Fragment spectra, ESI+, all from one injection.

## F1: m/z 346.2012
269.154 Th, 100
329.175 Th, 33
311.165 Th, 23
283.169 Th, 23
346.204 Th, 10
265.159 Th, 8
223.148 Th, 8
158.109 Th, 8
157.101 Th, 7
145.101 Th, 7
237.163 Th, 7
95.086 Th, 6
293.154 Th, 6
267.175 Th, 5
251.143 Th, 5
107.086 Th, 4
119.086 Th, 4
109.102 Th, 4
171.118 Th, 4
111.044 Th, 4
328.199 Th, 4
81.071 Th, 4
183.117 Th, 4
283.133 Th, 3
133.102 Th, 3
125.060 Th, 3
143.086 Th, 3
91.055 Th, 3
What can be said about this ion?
Likely formula C20H24O4 ([M+NH4]+, ion C20H28NO4+). It comes off at 9.5 min.

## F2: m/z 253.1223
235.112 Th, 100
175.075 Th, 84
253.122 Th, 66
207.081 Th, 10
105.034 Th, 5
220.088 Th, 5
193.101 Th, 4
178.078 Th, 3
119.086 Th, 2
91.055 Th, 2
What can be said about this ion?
Composition C17H17O2+; not identified further. It comes off at 9.8 min.

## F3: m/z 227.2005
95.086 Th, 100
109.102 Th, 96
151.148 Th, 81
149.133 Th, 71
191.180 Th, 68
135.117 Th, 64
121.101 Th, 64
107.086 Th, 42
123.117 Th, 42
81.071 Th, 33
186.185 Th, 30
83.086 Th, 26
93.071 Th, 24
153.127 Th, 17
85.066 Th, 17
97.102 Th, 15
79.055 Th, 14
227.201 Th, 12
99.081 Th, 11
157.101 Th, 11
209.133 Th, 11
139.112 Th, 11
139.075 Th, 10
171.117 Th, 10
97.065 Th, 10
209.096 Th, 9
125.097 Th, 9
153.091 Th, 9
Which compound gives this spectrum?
Likely formula C14H26O2 ([M+H]+, ion C14H27O2+). It comes off at 9.7 min.

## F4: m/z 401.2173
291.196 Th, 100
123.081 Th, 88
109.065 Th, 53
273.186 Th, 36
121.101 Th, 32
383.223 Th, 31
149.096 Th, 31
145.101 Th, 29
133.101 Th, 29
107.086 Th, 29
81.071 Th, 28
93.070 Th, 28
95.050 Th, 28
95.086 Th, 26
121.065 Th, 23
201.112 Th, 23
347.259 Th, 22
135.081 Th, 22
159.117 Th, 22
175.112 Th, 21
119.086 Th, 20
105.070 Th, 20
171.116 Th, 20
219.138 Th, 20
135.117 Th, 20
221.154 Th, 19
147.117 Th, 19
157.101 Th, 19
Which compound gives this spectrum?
Composition C20H33O8+; not identified further. It comes off at 9.8 min.

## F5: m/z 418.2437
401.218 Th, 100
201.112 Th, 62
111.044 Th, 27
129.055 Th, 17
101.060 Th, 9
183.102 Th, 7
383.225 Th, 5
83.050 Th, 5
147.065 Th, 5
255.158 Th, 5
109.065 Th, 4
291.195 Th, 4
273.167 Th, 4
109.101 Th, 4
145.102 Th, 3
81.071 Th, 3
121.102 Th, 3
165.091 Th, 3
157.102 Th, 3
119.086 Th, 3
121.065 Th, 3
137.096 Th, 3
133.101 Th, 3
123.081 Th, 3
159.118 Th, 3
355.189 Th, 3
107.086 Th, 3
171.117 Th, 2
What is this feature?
Composition C20H36NO8+; not identified further. It comes off at 9.7 min.

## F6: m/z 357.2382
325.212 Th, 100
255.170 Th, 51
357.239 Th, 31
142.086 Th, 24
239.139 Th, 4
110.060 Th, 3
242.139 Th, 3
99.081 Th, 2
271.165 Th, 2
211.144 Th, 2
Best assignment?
Likely formula C18H32N2O5 ([M+H]+, ion C18H33N2O5+). It comes off at 9.8 min.

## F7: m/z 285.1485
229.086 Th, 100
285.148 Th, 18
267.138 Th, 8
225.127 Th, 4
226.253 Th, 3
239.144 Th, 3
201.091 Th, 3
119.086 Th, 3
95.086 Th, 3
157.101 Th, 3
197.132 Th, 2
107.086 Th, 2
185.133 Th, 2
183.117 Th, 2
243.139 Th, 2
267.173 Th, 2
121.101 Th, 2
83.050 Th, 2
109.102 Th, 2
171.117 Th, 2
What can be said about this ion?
Composition C18H21O3+; not identified further. It comes off at 9.6 min.

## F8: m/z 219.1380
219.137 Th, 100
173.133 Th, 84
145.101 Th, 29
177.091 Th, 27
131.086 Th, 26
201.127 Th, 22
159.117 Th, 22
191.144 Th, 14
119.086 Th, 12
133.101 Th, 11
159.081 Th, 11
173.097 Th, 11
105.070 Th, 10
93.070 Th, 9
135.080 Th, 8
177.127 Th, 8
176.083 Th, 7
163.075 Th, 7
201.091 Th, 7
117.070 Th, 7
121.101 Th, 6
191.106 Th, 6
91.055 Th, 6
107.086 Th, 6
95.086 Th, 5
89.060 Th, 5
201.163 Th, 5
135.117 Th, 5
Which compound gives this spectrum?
Composition C14H19O2+; not identified further. It comes off at 9.6 min.

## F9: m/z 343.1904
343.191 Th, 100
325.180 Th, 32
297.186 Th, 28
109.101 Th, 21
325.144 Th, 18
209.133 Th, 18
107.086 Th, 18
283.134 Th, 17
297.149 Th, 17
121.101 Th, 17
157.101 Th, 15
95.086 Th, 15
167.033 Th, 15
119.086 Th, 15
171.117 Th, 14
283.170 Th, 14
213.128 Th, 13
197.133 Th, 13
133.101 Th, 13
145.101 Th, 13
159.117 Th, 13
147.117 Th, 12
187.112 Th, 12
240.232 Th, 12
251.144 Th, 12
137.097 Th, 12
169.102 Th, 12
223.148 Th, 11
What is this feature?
Composition C21H27O4+; not identified further. It comes off at 9.4 min.

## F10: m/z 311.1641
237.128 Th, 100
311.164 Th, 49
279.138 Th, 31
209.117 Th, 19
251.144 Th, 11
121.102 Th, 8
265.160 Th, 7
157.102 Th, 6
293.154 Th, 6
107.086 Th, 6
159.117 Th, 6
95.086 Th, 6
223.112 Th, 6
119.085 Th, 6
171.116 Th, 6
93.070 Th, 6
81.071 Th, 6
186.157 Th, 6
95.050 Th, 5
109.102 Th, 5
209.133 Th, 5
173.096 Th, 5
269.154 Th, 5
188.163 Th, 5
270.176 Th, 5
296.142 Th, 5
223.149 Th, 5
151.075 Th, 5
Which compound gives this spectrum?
Composition C20H23O3+; not identified further. It comes off at 9.6 min.

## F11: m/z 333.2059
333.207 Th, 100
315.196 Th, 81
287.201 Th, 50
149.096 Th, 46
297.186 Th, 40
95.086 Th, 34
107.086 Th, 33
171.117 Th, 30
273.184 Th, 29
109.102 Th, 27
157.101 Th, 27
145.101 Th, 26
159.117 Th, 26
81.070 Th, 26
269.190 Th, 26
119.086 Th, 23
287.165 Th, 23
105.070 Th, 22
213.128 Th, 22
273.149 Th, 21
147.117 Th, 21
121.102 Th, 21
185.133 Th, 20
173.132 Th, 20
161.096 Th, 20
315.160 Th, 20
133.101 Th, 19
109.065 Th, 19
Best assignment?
Level 3: related to the [M+H-H2O]+ ion of 12,15-dihydroxy-7-methyl-8-oxabicyclo[11.3.0]hexadeca-2,10-dien-9-one, CC1CCCC=CC2CC(O)CC2C(O)C=CC(=O)O1, with +C4H6O (+70.0419 Da). Ion formula C20H29O4+. The formula is firmer than the structure. It comes off at 9.7 min.

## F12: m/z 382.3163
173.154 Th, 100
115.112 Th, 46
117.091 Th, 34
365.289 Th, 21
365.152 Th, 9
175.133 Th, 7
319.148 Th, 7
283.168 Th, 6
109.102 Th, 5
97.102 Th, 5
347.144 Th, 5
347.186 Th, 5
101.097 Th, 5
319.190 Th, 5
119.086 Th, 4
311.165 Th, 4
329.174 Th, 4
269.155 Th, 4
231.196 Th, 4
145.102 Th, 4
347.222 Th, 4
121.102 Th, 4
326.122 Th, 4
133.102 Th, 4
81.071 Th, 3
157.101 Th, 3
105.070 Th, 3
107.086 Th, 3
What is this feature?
Likely formula C19H40O6 ([M+NH4]+, ion C19H44NO6+). It comes off at 9.7 min.

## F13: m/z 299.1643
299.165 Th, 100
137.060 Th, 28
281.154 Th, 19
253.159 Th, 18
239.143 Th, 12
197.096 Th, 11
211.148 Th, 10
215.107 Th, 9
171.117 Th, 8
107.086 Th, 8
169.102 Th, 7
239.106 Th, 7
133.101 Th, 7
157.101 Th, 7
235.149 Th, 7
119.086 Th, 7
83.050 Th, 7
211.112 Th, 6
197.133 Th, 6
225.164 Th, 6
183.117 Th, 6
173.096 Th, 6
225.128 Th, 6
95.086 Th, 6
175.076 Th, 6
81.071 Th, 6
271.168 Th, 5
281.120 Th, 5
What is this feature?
Composition C19H23O3+; not identified further. It comes off at 9.5 min.

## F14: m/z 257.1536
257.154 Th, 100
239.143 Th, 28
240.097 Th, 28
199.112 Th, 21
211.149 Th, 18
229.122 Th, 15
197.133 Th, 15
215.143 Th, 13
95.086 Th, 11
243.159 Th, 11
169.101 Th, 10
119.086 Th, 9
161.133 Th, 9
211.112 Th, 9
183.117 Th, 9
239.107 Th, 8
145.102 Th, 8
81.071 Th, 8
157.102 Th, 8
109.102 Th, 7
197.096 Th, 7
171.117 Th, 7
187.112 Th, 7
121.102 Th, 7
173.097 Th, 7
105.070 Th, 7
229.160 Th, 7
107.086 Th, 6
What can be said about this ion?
Composition C17H21O2+; not identified further. It comes off at 9.6 min.

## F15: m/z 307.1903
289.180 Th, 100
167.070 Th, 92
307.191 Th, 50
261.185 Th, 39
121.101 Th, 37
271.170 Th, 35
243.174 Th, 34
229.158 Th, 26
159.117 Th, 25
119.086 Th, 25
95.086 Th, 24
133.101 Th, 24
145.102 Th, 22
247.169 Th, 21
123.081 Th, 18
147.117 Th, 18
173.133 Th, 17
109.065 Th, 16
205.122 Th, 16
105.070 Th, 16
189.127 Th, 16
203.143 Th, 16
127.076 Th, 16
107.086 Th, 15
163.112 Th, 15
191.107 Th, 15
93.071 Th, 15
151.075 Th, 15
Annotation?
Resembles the [M+H]+ spectrum of parthenolide (C=C1C(=O)OC2C1CCC(C)=CCCC1(C)OC21, m/z 249.1485); the precursor differs by +C3H6O. Ion C18H27O4+, neutral C18H26O4. The formula is firmer than the structure. It comes off at 9.6 min.

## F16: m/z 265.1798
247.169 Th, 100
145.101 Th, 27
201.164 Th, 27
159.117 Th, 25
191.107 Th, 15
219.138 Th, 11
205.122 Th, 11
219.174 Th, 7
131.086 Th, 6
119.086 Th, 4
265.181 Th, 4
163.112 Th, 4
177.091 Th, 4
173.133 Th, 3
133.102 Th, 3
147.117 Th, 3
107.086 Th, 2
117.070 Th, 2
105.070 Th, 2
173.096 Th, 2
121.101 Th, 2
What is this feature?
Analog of parthenolide (C=C1C(=O)OC2C1CCC(C)=CCCC1(C)OC21); mass difference +16.0313, +CH4. Ion C16H25O3+, neutral C16H24O3. The formula is firmer than the structure. It comes off at 9.5 min.

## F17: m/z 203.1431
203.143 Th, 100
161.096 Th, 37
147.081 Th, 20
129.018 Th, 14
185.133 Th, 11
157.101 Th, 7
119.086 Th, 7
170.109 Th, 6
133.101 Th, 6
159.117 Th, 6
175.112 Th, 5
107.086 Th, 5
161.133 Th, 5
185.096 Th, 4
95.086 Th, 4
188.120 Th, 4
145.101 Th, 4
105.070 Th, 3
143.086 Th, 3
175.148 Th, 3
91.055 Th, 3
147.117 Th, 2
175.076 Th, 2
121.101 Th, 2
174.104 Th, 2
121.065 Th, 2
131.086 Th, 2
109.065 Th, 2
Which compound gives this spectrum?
Composition C14H19O+; not identified further. May be an in-source fragment of F15. It comes off at 9.5 min.

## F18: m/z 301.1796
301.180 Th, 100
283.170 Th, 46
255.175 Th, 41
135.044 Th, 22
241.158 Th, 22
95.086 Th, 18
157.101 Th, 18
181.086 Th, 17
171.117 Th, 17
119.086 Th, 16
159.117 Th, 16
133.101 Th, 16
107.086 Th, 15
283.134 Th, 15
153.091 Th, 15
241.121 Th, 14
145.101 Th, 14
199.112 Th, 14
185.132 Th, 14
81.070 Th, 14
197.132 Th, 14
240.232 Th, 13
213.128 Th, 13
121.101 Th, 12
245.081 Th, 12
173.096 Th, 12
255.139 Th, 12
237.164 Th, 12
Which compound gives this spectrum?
Composition C19H25O3+; not identified further. It comes off at 9.7 min.

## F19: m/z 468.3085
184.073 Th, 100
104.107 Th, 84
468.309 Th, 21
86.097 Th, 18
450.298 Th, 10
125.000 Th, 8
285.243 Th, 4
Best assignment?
[M+H]+ of LPC 14:0, C22H46NO7P (rule-based lipid annotation). It comes off at 9.7 min.

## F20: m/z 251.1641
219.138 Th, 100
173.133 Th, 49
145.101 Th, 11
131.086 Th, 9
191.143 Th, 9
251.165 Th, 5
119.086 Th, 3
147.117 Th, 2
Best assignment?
Likely formula C15H22O3 ([M+H]+, ion C15H23O3+). It comes off at 9.6 min.
Structure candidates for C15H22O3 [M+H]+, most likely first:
  C=C1C2CCC(C)(C)C1CCC(=O)C2C(=O)OC: 6%
  3-(2-adamantyl)-2-(methoxymethyl)prop-2-enoic acid, COCC(=CC1C2CC3CC(C2)CC1C3)C(=O)O: 4%
  not listed: 90%

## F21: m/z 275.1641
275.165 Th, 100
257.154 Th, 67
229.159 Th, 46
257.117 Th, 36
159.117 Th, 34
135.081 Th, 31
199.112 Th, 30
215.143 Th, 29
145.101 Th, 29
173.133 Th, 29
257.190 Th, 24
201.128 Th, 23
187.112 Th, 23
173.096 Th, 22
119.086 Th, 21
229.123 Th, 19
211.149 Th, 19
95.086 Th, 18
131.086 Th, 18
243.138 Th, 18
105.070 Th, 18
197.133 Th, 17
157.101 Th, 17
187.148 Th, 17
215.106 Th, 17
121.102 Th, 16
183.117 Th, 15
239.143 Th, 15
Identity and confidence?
Composition C17H23O3+; not identified further. It comes off at 9.6 min.

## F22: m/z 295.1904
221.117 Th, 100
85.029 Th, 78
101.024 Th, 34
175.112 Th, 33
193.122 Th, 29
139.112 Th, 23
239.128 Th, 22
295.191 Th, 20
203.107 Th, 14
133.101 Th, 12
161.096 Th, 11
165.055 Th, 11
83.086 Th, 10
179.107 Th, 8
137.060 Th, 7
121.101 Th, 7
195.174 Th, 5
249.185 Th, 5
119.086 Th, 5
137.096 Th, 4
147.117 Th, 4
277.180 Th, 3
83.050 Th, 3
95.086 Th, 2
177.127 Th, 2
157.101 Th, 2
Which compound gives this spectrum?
Likely formula C17H26O4 ([M+H]+, ion C17H27O4+). It comes off at 9.6 min.

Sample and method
Source given for the study: environmental samples
Acquired on: Q Exactive
Preparation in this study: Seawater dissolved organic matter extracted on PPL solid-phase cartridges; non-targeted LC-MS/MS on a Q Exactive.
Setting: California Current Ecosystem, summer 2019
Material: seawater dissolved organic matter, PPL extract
Extract: PPL solid-phase extraction
Study: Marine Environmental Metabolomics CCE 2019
